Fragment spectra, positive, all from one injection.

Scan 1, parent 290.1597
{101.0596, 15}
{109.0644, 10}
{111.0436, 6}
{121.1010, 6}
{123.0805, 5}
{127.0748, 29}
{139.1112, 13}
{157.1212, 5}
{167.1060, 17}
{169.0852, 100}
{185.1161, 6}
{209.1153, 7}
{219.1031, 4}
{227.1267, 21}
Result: C13H24NO6+; most likely C13H20O6 as [M+NH4]+. No structure assigned. Confidence 0.92. It comes off at 104 s.
Possible structures for C13H20O6 [M+NH4]+ (probability): 6,8-dioxotridecanedioic acid, O=C(O)CCCCC(=O)CC(=O)CCCCC(=O)O (0.05); CCC1CC(=O)OC(C)CC(=O)OC(C)CC(=O)O1 (0.03); CC(C)(CC(=O)CC(=O)CC(C)(C)C(=O)O)C(=O)O (in silico) (0.03); other (0.89)
Peak formulas, by exact mass: 101.0596 C5H9O2+; 109.0644 C7H9O+; 111.0436 C6H7O2+; 121.1010 C9H13+; 123.0805 C8H11O+; 127.0748 C7H11O2+; 139.1112 C9H15O+; 157.1212 C9H17O2+; 167.1060 C10H15O2+; 169.0852 C9H13O3+; 185.1161 C10H17O3+; 209.1153 C12H17O3+ (loss of CH7NO3); 227.1267 C12H19O4+ (loss of CH5NO2)

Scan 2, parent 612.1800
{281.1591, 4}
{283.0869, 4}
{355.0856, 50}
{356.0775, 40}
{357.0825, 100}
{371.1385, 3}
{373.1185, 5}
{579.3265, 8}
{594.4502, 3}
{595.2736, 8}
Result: Not annotated. It comes off at 142 s.

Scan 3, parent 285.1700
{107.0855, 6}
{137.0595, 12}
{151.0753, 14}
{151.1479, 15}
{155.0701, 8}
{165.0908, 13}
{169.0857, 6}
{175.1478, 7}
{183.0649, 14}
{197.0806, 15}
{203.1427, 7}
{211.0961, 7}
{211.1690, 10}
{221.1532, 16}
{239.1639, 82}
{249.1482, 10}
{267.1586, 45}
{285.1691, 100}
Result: C15H25O5+; most likely C15H24O5 as [M+H]+. No structure assigned. Confidence 0.95. It comes off at 171 s.
Possible structures for C15H24O5 [M+H]+ (probability): CCCCC(C)CCCC1=C(O)C(CC(=O)O)OC1=O (0.10); other (0.90)
Peak formulas, by exact mass: 107.0855 C8H11+; 137.0595 C8H9O2+; 151.0753 C9H11O2+; 151.1479 C11H19+; 155.0701 C8H11O3+; 165.0908 C10H13O2+; 169.0857 C9H13O3+; 175.1478 C13H19+; 183.0649 C9H11O4+; 197.0806 C10H13O4+ (loss of C5H12O); 203.1427 C14H19O+ (loss of CH6O4); 211.0961 C11H15O4+ (loss of C4H10O); 211.1690 C13H23O2+ (loss of C2H2O3); 221.1532 C14H21O2+ (loss of CH2O2 + H2O); 239.1639 C14H23O3+ (loss of CH2O2); 249.1482 C15H21O3+ (loss of 2 H2O); 267.1586 C15H23O4+ (loss of H2O); 285.1691 C15H25O5+ precursor

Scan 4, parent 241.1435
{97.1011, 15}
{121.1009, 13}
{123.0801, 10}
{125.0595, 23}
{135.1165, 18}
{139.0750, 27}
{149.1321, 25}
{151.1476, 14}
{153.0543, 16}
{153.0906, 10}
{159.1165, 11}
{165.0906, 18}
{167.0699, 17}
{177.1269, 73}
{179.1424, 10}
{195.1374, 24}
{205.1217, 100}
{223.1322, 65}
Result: C13H21O4+; most likely C13H20O4 as [M+H]+. No structure assigned. Confidence 0.94. It comes off at 171 s.
Peak formulas, by exact mass: 97.1011 C7H13+; 121.1009 C9H13+; 123.0801 C8H11O+; 125.0595 C7H9O2+; 135.1165 C10H15+; 139.0750 C8H11O2+; 149.1321 C11H17+ (loss of C2H4O4); 151.1476 C11H19+ (loss of C2H2O4); 153.0543 C8H9O3+ (loss of C5H12O); 153.0906 C9H13O2+ (loss of C4H8O2); 159.1165 C12H15+ (loss of CH6O4); 165.0906 C10H13O2+ (loss of C3H8O2); 167.0699 C9H11O3+ (loss of C4H10O); 177.1269 C12H17O+ (loss of CH2O2 + H2O); 179.1424 C12H19O+ (loss of CH2O3); 195.1374 C12H19O2+ (loss of CH2O2); 205.1217 C13H17O2+ (loss of 2 H2O); 223.1322 C13H19O3+ (loss of H2O)

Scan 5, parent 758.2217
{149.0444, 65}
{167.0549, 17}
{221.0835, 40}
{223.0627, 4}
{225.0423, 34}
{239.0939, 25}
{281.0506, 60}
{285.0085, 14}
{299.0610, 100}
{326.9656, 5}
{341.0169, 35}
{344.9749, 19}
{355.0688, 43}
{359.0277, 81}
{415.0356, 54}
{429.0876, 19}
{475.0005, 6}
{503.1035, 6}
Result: Not annotated. It comes off at 213 s.

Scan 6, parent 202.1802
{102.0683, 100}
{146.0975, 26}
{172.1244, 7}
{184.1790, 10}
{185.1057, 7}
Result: The ion is C11H24NO2+. Confidence 0.96. It comes off at 225 s.

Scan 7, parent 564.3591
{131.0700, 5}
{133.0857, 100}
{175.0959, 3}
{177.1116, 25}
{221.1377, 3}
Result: [M+NH4]+ of C24H50O13: dodecaethylene glycol, OCCOCCOCCOCCOCCOCCOCCOCCOCCOCCOCCOCCO. Likely class: Organooxygen compounds. Confidence 0.92. It comes off at 226 s.
Possible structures for C24H50O13 [M+NH4]+ (probability): dodecaethylene glycol, OCCOCCOCCOCCOCCOCCOCCOCCOCCOCCOCCOCCO (0.92); other (0.08)
Peak formulas, by exact mass: 131.0700 C6H11O3+; 133.0857 C6H13O3+; 177.1116 C8H17O4+

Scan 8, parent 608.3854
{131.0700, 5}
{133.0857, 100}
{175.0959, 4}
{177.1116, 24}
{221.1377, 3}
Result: [M+NH4]+ of C26H54O14: HO-PEG13-OH, OCCOCCOCCOCCOCCOCCOCCOCCOCCOCCOCCOCCOCCO. Confidence 0.93. It comes off at 226 s.
Possible structures for C26H54O14 [M+NH4]+ (probability): HO-PEG13-OH, OCCOCCOCCOCCOCCOCCOCCOCCOCCOCCOCCOCCOCCO (0.93); other (0.07)
Peak formulas, by exact mass: 131.0700 C6H11O3+; 133.0857 C6H13O3+; 177.1116 C8H17O4+

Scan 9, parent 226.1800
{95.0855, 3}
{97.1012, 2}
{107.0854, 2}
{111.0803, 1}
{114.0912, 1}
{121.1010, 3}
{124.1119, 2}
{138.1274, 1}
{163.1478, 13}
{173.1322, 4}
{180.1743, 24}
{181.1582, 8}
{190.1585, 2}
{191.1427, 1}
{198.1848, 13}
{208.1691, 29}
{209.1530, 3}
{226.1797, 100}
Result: The ion is C13H24NO2+. Confidence 1.00. It comes off at 230 s.
Peak formulas, by exact mass: 95.0855 C7H11+; 97.1012 C7H13+; 107.0854 C8H11+; 111.0803 C7H11O+; 114.0912 C6H12NO+; 121.1010 C9H13+; 124.1119 C8H14N+; 138.1274 C9H16N+ (loss of C4H8O2); 163.1478 C12H19+ (loss of CH5NO2); 173.1322 C13H17+ (loss of 2 H2O + NH3); 180.1743 C12H22N+ (loss of CH2O2); 181.1582 C12H21O+ (loss of CH3NO); 190.1585 C13H20N+ (loss of 2 H2O); 191.1427 C13H19O+ (loss of H2O + NH3); 198.1848 C12H24NO+ (loss of CO); 208.1691 C13H22NO+ (loss of H2O); 209.1530 C13H21O2+ (loss of NH3); 226.1797 C13H24NO2+ precursor

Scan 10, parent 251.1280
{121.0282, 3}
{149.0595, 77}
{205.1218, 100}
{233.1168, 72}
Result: C14H19O4+; most likely C14H18O4 as [M+H]+. No structure assigned. Confidence 1.00. It comes off at 239 s.
Possible structures for C14H18O4 [M+H]+ (probability): 5-(4-ethoxyphenyl)-3-methyl-5-oxopentanoic acid, CCOc1ccc(C(=O)CC(C)CC(=O)O)cc1 (0.22); 6-(4-ethoxyphenyl)-6-oxohexanoic acid, CCOc1ccc(C(=O)CCCCC(=O)O)cc1 (0.17); other (0.61)
Peak formulas, by exact mass: 149.0595 C9H9O2+; 205.1218 C13H17O2+ (loss of CH2O2); 233.1168 C14H17O3+ (loss of H2O)

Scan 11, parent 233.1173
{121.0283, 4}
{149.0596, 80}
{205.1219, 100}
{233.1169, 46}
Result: The ion is C14H17O3+. Confidence 1.00. It comes off at 242 s.
Peak formulas, by exact mass: 121.0283 C7H5O2+; 149.0596 C9H9O2+ (loss of C5H8O); 205.1219 C13H17O2+ (loss of CO); 233.1169 C14H17O3+ precursor

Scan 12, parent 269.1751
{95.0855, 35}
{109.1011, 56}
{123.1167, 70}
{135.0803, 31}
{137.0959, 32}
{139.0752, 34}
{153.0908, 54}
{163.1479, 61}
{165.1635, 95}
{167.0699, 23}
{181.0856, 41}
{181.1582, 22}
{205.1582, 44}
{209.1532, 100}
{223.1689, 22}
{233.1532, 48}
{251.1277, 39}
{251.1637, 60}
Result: The ion is C15H25O4+. Confidence 0.99. It comes off at 324 s.
Peak formulas, by exact mass: 95.0855 C7H11+; 109.1011 C8H13+; 123.1167 C9H15+; 135.0803 C9H11O+; 137.0959 C9H13O+; 139.0752 C8H11O2+; 153.0908 C9H13O2+; 163.1479 C12H19+; 165.1635 C12H21+; 167.0699 C9H11O3+; 181.0856 C10H13O3+ (loss of C5H12O); 181.1582 C12H21O+ (loss of C3H4O3); 205.1582 C14H21O+ (loss of CH2O2 + H2O); 209.1532 C13H21O2+ (loss of C2H4O2); 223.1689 C14H23O2+ (loss of CH2O2); 233.1532 C15H21O2+ (loss of 2 H2O); 251.1637 C15H23O3+ (loss of H2O)

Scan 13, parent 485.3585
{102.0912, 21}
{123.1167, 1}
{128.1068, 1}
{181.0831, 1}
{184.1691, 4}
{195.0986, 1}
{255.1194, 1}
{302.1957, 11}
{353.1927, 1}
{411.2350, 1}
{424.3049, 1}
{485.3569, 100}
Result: C26H49N2O6+; most likely C26H48N2O6 as [M+H]+. No structure assigned. Confidence 0.95. It comes off at 333 s.
Possible structures for C26H48N2O6 [M+H]+ (probability): CC1(C)CC(OC(=O)CCC(=O)OC2CC(C)(C)N(CCO)C(C)(C)C2)CC(C)(C)N1CCO (0.49); CCON1C(C)(C)CC(OC(=O)CCC(=O)OC2CC(C)(C)N(OCC)C(C)(C)C2)CC1(C)C (0.08); other (0.43)
Peak formulas, by exact mass: 102.0912 C5H12NO+; 123.1167 C9H15+; 128.1068 C7H14NO+; 184.1691 C11H22NO+; 195.0986 C6H15N2O5+; 302.1957 C15H28NO5+; 485.3569 C26H49N2O6+ precursor

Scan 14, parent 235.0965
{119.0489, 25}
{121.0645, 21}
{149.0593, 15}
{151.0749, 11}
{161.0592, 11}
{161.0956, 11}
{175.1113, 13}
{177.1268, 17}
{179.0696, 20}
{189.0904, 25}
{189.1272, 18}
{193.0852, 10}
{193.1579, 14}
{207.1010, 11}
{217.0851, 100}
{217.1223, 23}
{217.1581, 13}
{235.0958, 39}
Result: C13H15O4+; most likely C13H14O4 as [M+H]+. No structure assigned. Confidence 0.95. It comes off at 357 s.
Peak formulas, by exact mass: 119.0489 C8H7O+; 121.0645 C8H9O+; 149.0593 C9H9O2+ (loss of C4H6O2); 151.0749 C9H11O2+ (loss of C4H4O2); 161.0592 C10H9O2+ (loss of C3H6O2); 161.0956 C11H13O+ (loss of C2H2O3); 179.0696 C10H11O3+ (loss of C3H4O); 189.0904 C12H13O2+ (loss of CH2O2); 193.0852 C11H13O3+ (loss of C2H2O); 207.1010 C12H15O3+ (loss of CO); 217.0851 C13H13O3+ (loss of H2O); 235.0958 C13H15O4+ precursor

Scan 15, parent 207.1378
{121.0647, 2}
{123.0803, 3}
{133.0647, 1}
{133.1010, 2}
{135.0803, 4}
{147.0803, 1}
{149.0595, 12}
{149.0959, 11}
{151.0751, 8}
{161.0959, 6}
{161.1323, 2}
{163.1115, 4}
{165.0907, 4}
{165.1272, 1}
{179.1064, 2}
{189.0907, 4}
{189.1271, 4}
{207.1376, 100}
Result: The ion is C13H19O2+. Confidence 1.00. It comes off at 359 s.
Peak formulas, by exact mass: 121.0647 C8H9O+ (loss of C5H10O); 123.0803 C8H11O+ (loss of C5H8O); 133.0647 C9H9O+ (loss of C4H10O); 133.1010 C10H13+ (loss of C3H6O2); 135.0803 C9H11O+ (loss of C4H8O); 147.0803 C10H11O+ (loss of C3H8O); 149.0595 C9H9O2+ (loss of C4H10); 149.0959 C10H13O+ (loss of C3H6O); 151.0751 C9H11O2+ (loss of C4H8); 161.0959 C11H13O+ (loss of C2H6O); 161.1323 C12H17+ (loss of CH2O2); 163.1115 C11H15O+ (loss of C2H4O); 165.0907 C10H13O2+ (loss of C3H6); 165.1272 C11H17O+ (loss of C2H2O); 179.1064 C11H15O2+ (loss of C2H4); 189.1271 C13H17O+ (loss of H2O); 207.1376 C13H19O2+ precursor

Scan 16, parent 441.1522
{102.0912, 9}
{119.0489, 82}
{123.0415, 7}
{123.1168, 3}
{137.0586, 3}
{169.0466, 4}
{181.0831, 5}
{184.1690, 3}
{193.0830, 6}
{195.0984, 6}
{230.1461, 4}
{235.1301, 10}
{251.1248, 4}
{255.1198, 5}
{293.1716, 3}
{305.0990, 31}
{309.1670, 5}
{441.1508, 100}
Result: C22H26NaO8+; most likely C22H26O8 as [M+Na]+. No structure assigned. Likely class: Benzene and substituted derivatives. Confidence 0.92. It comes off at 380 s.
Possible structures for C22H26O8 [M+Na]+ (probability): Cc1ccc(C(=O)OCC(O)C(O)C(O)C(O)COC(=O)c2ccc(C)cc2)cc1 (in silico) (0.13); O=C(Cc1ccccc1)OCC(O)C(O)C(O)C(O)COC(=O)Cc1ccccc1 (0.03); other (0.84)
Peak formulas, by exact mass: 119.0489 C8H7O+; 123.0415 C5H8NaO2+; 123.1168 C9H15+; 137.0586 C8H9O2+; 169.0466 C6H10NaO4+; 181.0831 C8H14NaO3+; 193.0830 C9H14NaO3+; 195.0984 C9H16NaO3+; 235.1301 C12H20NaO3+; 251.1248 C12H20NaO4+; 255.1198 C11H20NaO5+; 441.1508 C22H26NaO8+ precursor

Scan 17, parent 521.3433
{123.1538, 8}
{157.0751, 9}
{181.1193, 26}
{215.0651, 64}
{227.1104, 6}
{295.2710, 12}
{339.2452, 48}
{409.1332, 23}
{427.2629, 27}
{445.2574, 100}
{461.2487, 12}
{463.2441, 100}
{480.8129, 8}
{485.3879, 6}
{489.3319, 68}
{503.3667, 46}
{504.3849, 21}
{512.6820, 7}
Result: No annotation. It comes off at 401 s.

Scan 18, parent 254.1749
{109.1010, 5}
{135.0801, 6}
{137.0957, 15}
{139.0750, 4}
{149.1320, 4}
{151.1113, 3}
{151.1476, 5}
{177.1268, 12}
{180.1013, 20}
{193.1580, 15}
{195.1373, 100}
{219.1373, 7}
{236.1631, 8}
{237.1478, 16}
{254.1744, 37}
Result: The ion is C14H24NO3+. Confidence 0.99. It comes off at 402 s.
Possible structures for C14H23NO3 [M+H]+ (probability): 2-(2,4-ditert-butyl-5-oxofuran-2-yl)acetamide, CC(C)(C)C1=CC(CC(N)=O)(C(C)(C)C)OC1=O (0.07); CC(C)C1C(=O)NC(=O)CC12CCOC(C)(C)C2 (0.04); CCCC1C(=O)NC(=O)CC12CCOC(C)(C)C2 (0.03); other (0.86)
Peak formulas, by exact mass: 109.1010 C8H13+; 135.0801 C9H11O+; 137.0957 C9H13O+; 149.1320 C11H17+; 151.1476 C11H19+; 177.1268 C12H17O+ (loss of C2H7NO2); 180.1013 C10H14NO2+ (loss of C4H10O); 193.1580 C13H21O+ (loss of CH3NO2); 195.1373 C12H19O2+ (loss of C2H5NO); 219.1373 C14H19O2+ (loss of H2O + NH3); 236.1631 C14H22NO2+ (loss of H2O); 237.1478 C14H21O3+ (loss of NH3); 254.1744 C14H24NO3+ precursor

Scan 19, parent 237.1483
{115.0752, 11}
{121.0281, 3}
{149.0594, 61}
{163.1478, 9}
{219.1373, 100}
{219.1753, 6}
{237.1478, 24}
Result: The ion is C14H21O3+. Confidence 1.00. It comes off at 406 s.
Peak formulas, by exact mass: 115.0752 C6H11O2+; 149.0594 C9H9O2+ (loss of C5H12O); 163.1478 C12H19+ (loss of C2H2O3); 219.1373 C14H19O2+ (loss of H2O); 237.1478 C14H21O3+ precursor

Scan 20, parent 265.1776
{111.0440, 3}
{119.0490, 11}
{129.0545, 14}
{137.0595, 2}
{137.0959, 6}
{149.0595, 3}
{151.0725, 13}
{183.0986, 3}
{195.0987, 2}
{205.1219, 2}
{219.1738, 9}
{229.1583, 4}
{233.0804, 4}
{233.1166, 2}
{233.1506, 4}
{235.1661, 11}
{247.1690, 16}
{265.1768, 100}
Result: The ion is C16H25O3+. Confidence 1.00. It comes off at 424 s.
Peak formulas, by exact mass: 111.0440 C6H7O2+; 119.0490 C8H7O+; 129.0545 C6H9O3+; 137.0595 C8H9O2+; 137.0959 C9H13O+; 149.0595 C9H9O2+; 205.1219 C13H17O2+ (loss of C3H8O); 219.1738 C15H23O+ (loss of CH2O2); 229.1583 C16H21O+ (loss of 2 H2O); 247.1690 C16H23O2+ (loss of H2O); 265.1768 C16H25O3+ precursor

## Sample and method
Source: Homo sapiens
Mass spectrometer: LTQ Orbitrap Velos
This injection: material: primary lung fibroblasts; time: 24 h; treatment: icMERS-CoV infection; method: lipidomics LC-MS/MS, HSST3 column, positive mode
Data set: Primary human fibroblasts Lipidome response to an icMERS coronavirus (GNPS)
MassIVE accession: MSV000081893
